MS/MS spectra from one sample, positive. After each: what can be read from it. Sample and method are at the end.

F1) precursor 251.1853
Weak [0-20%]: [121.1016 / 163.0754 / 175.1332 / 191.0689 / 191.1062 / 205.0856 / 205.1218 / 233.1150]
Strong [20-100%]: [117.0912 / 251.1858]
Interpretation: Ion C12H27O5+, likely [M+H]+ of C12H26O5; structure open. Likely class: Organooxygen compounds. Estimated probability 0.99. Elutes at 4.6 min.
Peak formulas, by exact mass: 251.1858 C12H27O5+ precursor | 175.1332 C9H19O3+ | 121.1016 C9H13+ | 117.0912 C6H13O2+

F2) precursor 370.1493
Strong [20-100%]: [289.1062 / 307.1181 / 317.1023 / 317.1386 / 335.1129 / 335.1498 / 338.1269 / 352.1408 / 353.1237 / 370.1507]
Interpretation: Ion formula C17H24NO8+; adduct and structure open. Estimated probability 0.99. Elutes at 4.2 min.
Peak formulas, by exact mass: 370.1507 C17H24NO8+ precursor | 353.1237 C17H21O8+ | 352.1408 C17H22NO7+ | 335.1129 C17H19O7+ | 317.1023 C17H17O6+ | 307.1181 C16H19O6+

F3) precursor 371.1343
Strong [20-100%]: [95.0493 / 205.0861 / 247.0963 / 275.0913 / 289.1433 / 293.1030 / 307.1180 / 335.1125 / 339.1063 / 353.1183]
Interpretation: Ion C17H23O9+, likely [M+H]+ of C17H22O9; structure open. Estimated probability 0.83. Elutes at 4.8 min.
Peak formulas, by exact mass: 335.1125 C17H19O7+ | 307.1180 C16H19O6+ | 293.1030 C15H17O6+ | 275.0913 C15H15O5+ | 247.0963 C14H15O4+ | 205.0861 C12H13O3+ | 95.0493 C6H7O+

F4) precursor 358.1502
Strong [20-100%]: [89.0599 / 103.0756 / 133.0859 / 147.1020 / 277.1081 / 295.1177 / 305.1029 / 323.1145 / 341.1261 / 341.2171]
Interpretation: Ion C16H24NO8+, likely [M+NH4]+ of C16H20O8; structure open. Estimated probability 0.95. Elutes at 4.0 min.
Peak formulas, by exact mass: 305.1029 C16H17O6+ | 295.1177 C15H19O6+ | 277.1081 C15H17O5+ | 147.1020 C7H15O3+ | 133.0859 C6H13O3+ | 103.0756 C5H11O2+ | 89.0599 C4H9O2+

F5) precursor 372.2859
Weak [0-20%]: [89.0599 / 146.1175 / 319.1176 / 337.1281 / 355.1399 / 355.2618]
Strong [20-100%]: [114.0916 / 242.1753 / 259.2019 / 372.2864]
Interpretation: Ion C19H38N3O4+, likely [M+H]+ of C19H37N3O4; structure open. Estimated probability 0.98. Elutes at 4.3 min.
Peak formulas, by exact mass: 372.2864 C19H38N3O4+ precursor | 259.2019 C13H27N2O3+ | 242.1753 C13H24NO3+ | 146.1175 C7H16NO2+ | 114.0916 C6H12NO+

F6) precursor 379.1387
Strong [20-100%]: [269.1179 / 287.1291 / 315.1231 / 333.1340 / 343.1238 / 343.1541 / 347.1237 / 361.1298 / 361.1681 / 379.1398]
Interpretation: Ion formula C19H23O8+; adduct and structure open. Estimated probability 0.98. Elutes at 4.9 min.
Peak formulas, by exact mass: 379.1398 C19H23O8+ precursor | 361.1298 C19H21O7+ | 333.1340 C18H21O6+ | 315.1231 C18H19O5+ | 287.1291 C17H19O4+ | 269.1179 C17H17O3+

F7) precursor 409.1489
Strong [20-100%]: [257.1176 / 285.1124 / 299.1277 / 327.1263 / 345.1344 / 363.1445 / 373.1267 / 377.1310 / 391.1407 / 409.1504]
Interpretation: Ion C20H25O9+, likely [M+H]+ of C20H24O9; structure open. Estimated probability 0.92. Elutes at 4.8 min.
Possible structures for C20H24O9 [M+H]+ (probability): Eurycomanone, C=C1C(O)C2(O)OCC34C(CC5C(C)=CC(=O)C(O)C5(C)C23)OC(=O)C(O)C14O (10%) | CC1C(=O)OC2C(O)C34C5CC(C(C)(C)C)C36CC(=O)OC6OC4(C(=O)O5)C12O (8%) | CC1=CC(=O)C(O)C2(C)C1CC1OC(=O)C(O)C3(O)C(C)C4(O)C(=O)OCC13C42 (3%) | something else (79%)
Peak formulas, by exact mass: 409.1504 C20H25O9+ precursor | 391.1407 C20H23O8+ | 363.1445 C19H23O7+ | 345.1344 C19H21O6+ | 299.1277 C18H19O4+ | 285.1124 C17H17O4+ | 257.1176 C16H17O3+

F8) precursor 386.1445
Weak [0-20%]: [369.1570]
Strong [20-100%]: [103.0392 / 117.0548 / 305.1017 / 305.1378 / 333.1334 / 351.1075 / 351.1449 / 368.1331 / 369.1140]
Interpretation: Ion formula C17H24NO9+; adduct and structure open. Estimated probability 1.00. Elutes at 4.1 min.
Peak formulas, by exact mass: 368.1331 C17H22NO8+ | 351.1075 C17H19O8+ | 305.1017 C16H17O6+ | 117.0548 C5H9O3+ | 103.0392 C4H7O3+

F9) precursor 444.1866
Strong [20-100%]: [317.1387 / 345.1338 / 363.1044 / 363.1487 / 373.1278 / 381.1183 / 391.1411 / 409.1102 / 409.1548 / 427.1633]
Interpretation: Ion C20H30NO10+, likely [M+NH4]+ of C20H26O10; structure open. Estimated probability 0.94. Elutes at 4.2 min.
Peak formulas, by exact mass: 391.1411 C20H23O8+ | 381.1183 C18H21O9+ | 373.1278 C20H21O7+ | 345.1338 C19H21O6+ | 317.1387 C18H21O5+

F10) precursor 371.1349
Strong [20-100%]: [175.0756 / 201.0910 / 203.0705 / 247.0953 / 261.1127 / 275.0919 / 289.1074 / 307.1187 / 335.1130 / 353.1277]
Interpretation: Ion C17H23O9+, likely [M+H]+ of C17H22O9; structure open. Estimated probability 0.96. Elutes at 4.1 min.
Peak formulas, by exact mass: 335.1130 C17H19O7+ | 307.1187 C16H19O6+ | 289.1074 C16H17O5+ | 275.0919 C15H15O5+ | 261.1127 C15H17O4+ | 203.0705 C12H11O3+ | 201.0910 C13H13O2+ | 175.0756 C11H11O2+

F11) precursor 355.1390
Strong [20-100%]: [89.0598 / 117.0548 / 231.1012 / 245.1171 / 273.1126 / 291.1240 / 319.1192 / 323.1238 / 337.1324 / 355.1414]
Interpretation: Ion C17H23O8+, likely [M+H]+ of C17H22O8; structure open. Estimated probability 0.95. Elutes at 4.1 min.
Peak formulas, by exact mass: 355.1414 C17H23O8+ precursor | 319.1192 C17H19O6+ | 291.1240 C16H19O5+ | 273.1126 C16H17O4+ | 245.1171 C15H17O3+ | 231.1012 C14H15O3+ | 117.0548 C5H9O3+ | 89.0598 C4H9O2+

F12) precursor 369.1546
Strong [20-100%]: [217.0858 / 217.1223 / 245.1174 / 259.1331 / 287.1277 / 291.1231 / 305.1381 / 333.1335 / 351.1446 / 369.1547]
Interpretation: Ion C18H25O8+, likely [M+H]+ of C18H24O8; structure open. Estimated probability 0.86. Elutes at 4.9 min.
Peak formulas, by exact mass: 369.1547 C18H25O8+ precursor | 351.1446 C18H23O7+ | 333.1335 C18H21O6+ | 305.1381 C17H21O5+ | 291.1231 C16H19O5+ | 287.1277 C17H19O4+ | 259.1331 C16H19O3+ | 245.1174 C15H17O3+ | 217.1223 C14H17O2+ | 217.0858 C13H13O3+

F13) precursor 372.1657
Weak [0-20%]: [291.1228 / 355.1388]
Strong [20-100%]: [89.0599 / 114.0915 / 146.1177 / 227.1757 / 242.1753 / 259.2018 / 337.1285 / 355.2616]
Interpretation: Ion formula C17H26NO8+; adduct and structure open. Estimated probability 1.00. Elutes at 4.3 min.
Peak formulas, by exact mass: 355.1388 C17H23O8+ | 337.1285 C17H21O7+ | 291.1228 C16H19O5+ | 242.1753 C13H24NO3+ | 89.0599 C4H9O2+

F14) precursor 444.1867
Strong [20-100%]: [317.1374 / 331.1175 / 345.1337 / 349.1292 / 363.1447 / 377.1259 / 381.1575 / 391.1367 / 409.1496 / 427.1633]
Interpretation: Ion C20H30NO10+, likely [M+NH4]+ of C20H26O10; structure open. Estimated probability 0.95. Elutes at 5.0 min.
Peak formulas, by exact mass: 409.1496 C20H25O9+ | 363.1447 C19H23O7+ | 349.1292 C18H21O7+ | 345.1337 C19H21O6+ | 331.1175 C18H19O6+

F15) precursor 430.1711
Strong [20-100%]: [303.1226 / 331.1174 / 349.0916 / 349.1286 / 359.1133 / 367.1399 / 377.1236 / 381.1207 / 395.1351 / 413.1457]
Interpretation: Ion formula C19H28NO10+; adduct and structure open. Estimated probability 1.00. Elutes at 3.8 min.
Peak formulas, by exact mass: 413.1457 C19H25O10+ | 395.1351 C19H23O9+ | 377.1236 C19H21O8+ | 367.1399 C18H23O8+ | 359.1133 C19H19O7+ | 349.1286 C18H21O7+ | 349.0916 C17H17O8+ | 331.1174 C18H19O6+ | 303.1226 C17H19O5+

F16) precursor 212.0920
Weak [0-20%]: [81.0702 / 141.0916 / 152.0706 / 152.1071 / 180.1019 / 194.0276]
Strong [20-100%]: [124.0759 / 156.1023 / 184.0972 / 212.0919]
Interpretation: Ion formula C10H14NO4+; adduct and structure open. Estimated probability 0.99. Elutes at 4.8 min.
Peak formulas, by exact mass: 212.0919 C10H14NO4+ precursor | 184.0972 C9H14NO3+ | 156.1023 C8H14NO2+ | 152.0706 C8H10NO2+ | 141.0916 C8H13O2+ | 124.0759 C7H10NO+ | 81.0702 C6H9+

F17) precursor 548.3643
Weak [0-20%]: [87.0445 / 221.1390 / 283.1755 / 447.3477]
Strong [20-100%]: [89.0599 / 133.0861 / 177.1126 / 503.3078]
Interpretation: Ion C24H54NO12+, likely [M+NH4]+ of C24H50O12; structure open. Likely class: Organooxygen compounds. Estimated probability 0.94. Elutes at 4.3 min.
Possible structures for C24H50O12 [M+NH4]+ (probability): CCOCCOCCOCCOCCOCCOCCOCCOCCOCCOCCOCCO (in silico) (13%) | something else (87%)
Peak formulas, by exact mass: 503.3078 C22H47O12+ | 283.1755 C12H27O7+ | 221.1390 C10H21O5+ | 177.1126 C8H17O4+ | 133.0861 C6H13O3+ | 89.0599 C4H9O2+ | 87.0445 C4H7O2+

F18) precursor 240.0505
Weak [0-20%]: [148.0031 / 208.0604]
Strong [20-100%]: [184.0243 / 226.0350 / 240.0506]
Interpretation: Best ion formula, uncertain: C10H10NO6+. Estimated probability 0.89. Elutes at 4.1 min.
Peak formulas, by exact mass: 240.0506 C10H10NO6+ precursor | 226.0350 C9H8NO6+ | 184.0243 C7H6NO5+

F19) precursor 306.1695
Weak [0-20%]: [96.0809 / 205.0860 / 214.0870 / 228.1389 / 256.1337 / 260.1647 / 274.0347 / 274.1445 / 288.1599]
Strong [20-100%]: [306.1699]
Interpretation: Ion C17H24NO4+, likely [M+H]+ of C17H23NO4; structure open. Estimated probability 0.89. Elutes at 3.7 min.
Peak formulas, by exact mass: 306.1699 C17H24NO4+ precursor | 288.1599 C17H22NO3+ | 274.1445 C16H20NO3+ | 260.1647 C16H22NO2+ | 256.1337 C16H18NO2+ | 228.1389 C15H18NO+ | 205.0860 C12H13O3+ | 96.0809 C6H10N+

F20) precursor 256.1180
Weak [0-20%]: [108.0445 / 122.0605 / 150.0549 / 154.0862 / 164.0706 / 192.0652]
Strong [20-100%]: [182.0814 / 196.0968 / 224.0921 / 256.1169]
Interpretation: Ion formula C12H18NO5+; adduct and structure open. Estimated probability 1.00. Elutes at 4.7 min.
Peak formulas, by exact mass: 256.1169 C12H18NO5+ precursor | 224.0921 C11H14NO4+ | 196.0968 C10H14NO3+ | 192.0652 C10H10NO3+ | 182.0814 C9H12NO3+ | 164.0706 C9H10NO2+ | 154.0862 C8H12NO2+ | 150.0549 C8H8NO2+ | 122.0605 C7H8NO+ | 108.0445 C6H6NO+

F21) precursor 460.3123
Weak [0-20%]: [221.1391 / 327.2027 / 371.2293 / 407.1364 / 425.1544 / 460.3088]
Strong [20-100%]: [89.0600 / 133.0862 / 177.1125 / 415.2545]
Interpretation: Ion C20H46NO10+, likely [M+NH4]+ of C20H42O10; structure open. Likely class: Organooxygen compounds. Estimated probability 0.95. Elutes at 3.8 min.
Peak formulas, by exact mass: 460.3088 C20H46NO10+ precursor | 415.2545 C18H39O10+ | 371.2293 C16H35O9+ | 327.2027 C14H31O8+ | 221.1391 C10H21O5+ | 177.1125 C8H17O4+ | 133.0862 C6H13O3+ | 89.0600 C4H9O2+

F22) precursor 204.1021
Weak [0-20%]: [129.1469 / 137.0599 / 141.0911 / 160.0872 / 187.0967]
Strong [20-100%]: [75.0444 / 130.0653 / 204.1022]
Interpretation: Ion formula C12H14NO2+; adduct and structure open. Estimated probability 0.99. Elutes at 4.4 min.
Peak formulas, by exact mass: 204.1022 C12H14NO2+ precursor | 137.0599 C8H9O2+ | 130.0653 C9H8N+ | 75.0444 C3H7O2+

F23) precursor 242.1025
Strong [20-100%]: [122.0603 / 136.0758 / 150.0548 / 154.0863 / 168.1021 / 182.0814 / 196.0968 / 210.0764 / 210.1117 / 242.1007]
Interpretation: Ion formula C11H16NO5+; adduct and structure open. Estimated probability 1.00. Elutes at 4.1 min.
Peak formulas, by exact mass: 242.1007 C11H16NO5+ precursor | 210.0764 C10H12NO4+ | 196.0968 C10H14NO3+ | 182.0814 C9H12NO3+ | 168.1021 C9H14NO2+ | 154.0863 C8H12NO2+ | 150.0548 C8H8NO2+ | 136.0758 C8H10NO+ | 122.0603 C7H8NO+

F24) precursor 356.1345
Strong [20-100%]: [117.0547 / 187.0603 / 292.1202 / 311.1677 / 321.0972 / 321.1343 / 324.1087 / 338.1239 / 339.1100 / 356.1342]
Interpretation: Ion formula C16H22NO8+; adduct and structure open. Estimated probability 0.98. Elutes at 3.8 min.
Peak formulas, by exact mass: 356.1342 C16H22NO8+ precursor | 338.1239 C16H20NO7+ | 324.1087 C15H18NO7+ | 321.0972 C16H17O7+ | 187.0603 C8H11O5+ | 117.0547 C5H9O3+

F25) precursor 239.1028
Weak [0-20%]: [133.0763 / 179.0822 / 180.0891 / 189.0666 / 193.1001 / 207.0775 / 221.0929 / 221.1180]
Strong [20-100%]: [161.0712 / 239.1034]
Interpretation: Ion formula C11H15N2O4+; adduct and structure open. Estimated probability 1.00. Elutes at 4.3 min.
Peak formulas, by exact mass: 239.1034 C11H15N2O4+ precursor | 221.0929 C11H13N2O3+ | 207.0775 C10H11N2O3+ | 189.0666 C10H9N2O2+ | 180.0891 C9H12N2O2+• | 179.0822 C9H11N2O2+ | 161.0712 C9H9N2O+ | 133.0763 C8H9N2+

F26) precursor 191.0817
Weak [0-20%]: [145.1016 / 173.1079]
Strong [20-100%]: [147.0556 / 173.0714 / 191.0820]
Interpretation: Ion C10H11N2O2+, likely [M+H]+ of C10H10N2O2; structure open. Estimated probability 0.89. Elutes at 3.7 min.
Possible structures for C10H10N2O2 [M+H]+ (probability): 3-(2-Hydroxyethyl)quinazolin-4(3H)-one, O=c1c2ccccc2ncn1CCO (10%) | 2-[(1S)-1-hydroxyethyl]-1H-quinazolin-4-one, CC(O)c1nc(O)c2ccccc2n1 (5%) | something else (85%)
Peak formulas, by exact mass: 191.0820 C10H11N2O2+ precursor | 173.0714 C10H9N2O+ | 147.0556 C8H7N2O+

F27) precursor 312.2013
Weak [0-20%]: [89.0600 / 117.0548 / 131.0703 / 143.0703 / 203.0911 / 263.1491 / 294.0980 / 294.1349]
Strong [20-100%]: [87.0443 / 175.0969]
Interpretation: Ion C13H30NO7+, likely [M+NH4]+ of C13H26O7; structure open. Estimated probability 0.95. Elutes at 4.0 min.
Peak formulas, by exact mass: 263.1491 C12H23O6+ | 143.0703 C7H11O3+ | 131.0703 C6H11O3+ | 117.0548 C5H9O3+ | 89.0600 C4H9O2+ | 87.0443 C4H7O2+

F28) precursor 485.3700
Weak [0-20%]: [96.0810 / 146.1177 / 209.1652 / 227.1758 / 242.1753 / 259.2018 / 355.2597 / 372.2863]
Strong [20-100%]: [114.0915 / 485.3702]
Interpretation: Ion C25H49N4O5+, likely [M+H]+ of C25H48N4O5; structure open. Likely class: Carboxylic acids and derivatives. Estimated probability 1.00. Elutes at 4.8 min.
Possible structures for C25H48N4O5 [M+H]+ (probability): COC(=O)CCCCCNC(=O)CCCCCNC(=O)CCCCCNC(=O)CCCCCN (in silico) (21%) | something else (79%)
Peak formulas, by exact mass: 485.3702 C25H49N4O5+ precursor | 372.2863 C19H38N3O4+ | 355.2597 C19H35N2O4+ | 259.2018 C13H27N2O3+ | 242.1753 C13H24NO3+ | 227.1758 C12H23N2O2+ | 209.1652 C12H21N2O+ | 146.1177 C7H16NO2+ | 114.0915 C6H12NO+ | 96.0810 C6H10N+

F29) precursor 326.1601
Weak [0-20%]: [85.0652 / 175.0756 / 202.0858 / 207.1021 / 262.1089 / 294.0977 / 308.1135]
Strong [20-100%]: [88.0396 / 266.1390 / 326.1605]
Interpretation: Ion formula C16H24NO6+; adduct and structure open. Estimated probability 0.99. Elutes at 3.7 min.
Peak formulas, by exact mass: 326.1605 C16H24NO6+ precursor | 266.1390 C14H20NO4+ | 262.1089 C14H16NO4+ | 207.1021 C12H15O3+ | 175.0756 C11H11O2+ | 88.0396 C3H6NO2+ | 85.0652 C5H9O+

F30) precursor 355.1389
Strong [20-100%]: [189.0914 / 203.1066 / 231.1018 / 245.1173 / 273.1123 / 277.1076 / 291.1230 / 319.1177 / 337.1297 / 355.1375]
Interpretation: Ion C17H23O8+, likely [M+H]+ of C17H22O8; structure open. Estimated probability 0.96. Elutes at 4.9 min.
Peak formulas, by exact mass: 355.1375 C17H23O8+ precursor | 337.1297 C17H21O7+ | 319.1177 C17H19O6+ | 291.1230 C16H19O5+ | 277.1076 C15H17O5+ | 273.1123 C16H17O4+ | 245.1173 C15H17O3+ | 231.1018 C14H15O3+ | 203.1066 C13H15O2+ | 189.0914 C12H13O2+

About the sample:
Source given for the study: environmental samples
Acquired on: Q-Exactive
Preparation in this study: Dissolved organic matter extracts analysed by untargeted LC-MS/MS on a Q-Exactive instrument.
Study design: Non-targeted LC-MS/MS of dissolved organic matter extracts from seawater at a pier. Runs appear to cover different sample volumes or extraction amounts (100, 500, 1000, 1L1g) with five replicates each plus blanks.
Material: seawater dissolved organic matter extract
Method: Q-Exactive LC-MS/MS
Title: DOM Scripps Pier - 02162016
Tags: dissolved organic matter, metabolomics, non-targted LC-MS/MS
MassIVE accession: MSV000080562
